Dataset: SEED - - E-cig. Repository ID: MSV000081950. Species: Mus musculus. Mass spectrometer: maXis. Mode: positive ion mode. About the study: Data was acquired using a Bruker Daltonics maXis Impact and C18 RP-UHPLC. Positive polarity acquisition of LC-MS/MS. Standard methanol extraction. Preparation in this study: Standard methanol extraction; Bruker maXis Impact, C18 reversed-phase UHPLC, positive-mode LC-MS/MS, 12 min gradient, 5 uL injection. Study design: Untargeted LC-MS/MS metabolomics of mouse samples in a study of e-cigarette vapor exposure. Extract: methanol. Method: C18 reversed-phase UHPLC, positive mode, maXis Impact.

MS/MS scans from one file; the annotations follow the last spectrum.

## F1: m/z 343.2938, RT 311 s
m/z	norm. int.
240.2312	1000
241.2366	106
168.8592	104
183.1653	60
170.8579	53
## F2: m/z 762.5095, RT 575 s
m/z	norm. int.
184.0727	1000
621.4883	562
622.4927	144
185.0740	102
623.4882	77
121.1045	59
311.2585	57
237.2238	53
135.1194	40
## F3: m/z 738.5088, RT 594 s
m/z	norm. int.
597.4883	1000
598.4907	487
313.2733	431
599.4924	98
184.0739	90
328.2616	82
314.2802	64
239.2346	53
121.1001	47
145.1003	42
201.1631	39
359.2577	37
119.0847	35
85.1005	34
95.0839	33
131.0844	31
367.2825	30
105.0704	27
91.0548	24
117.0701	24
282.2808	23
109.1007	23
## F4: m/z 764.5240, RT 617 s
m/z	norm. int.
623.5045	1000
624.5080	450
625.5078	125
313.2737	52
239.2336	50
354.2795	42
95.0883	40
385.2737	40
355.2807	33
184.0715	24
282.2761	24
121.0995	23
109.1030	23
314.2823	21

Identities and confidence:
F1 (343.2938): Ion formula C19H39N2O3+; adduct and structure open. Likely class: Carboxylic acids and derivatives.
Assigned peaks: 240.2312 C15H30NO+
F2 (762.5095): Ion formula C43H73NO8P+; adduct and structure open. Likely class: Glycerophospholipids.
Assigned peaks: 184.0727 C5H15NO4P+; 311.2585 C19H35O3+; 621.4883 C41H65O4+
F3 (738.5088): Ion formula C41H73NO8P+; adduct and structure open. Likely class: Glycerophospholipids. Estimated probability 1.00.
Assigned peaks: 121.1001 C9H13+; 145.1003 C11H13+; 239.2346 C16H31O+; 313.2733 C19H37O3+; 328.2616 C22H34NO+; 597.4883 C39H65O4+
F4 (764.5240): PE 38:6, C43H74NO8P, [M+H]+; phosphatidylethanolamine by its class-specific fragments.
Assigned peaks: 313.2737 C19H37O3+; 354.2795 C24H36NO+; 623.5045 C41H67O4+
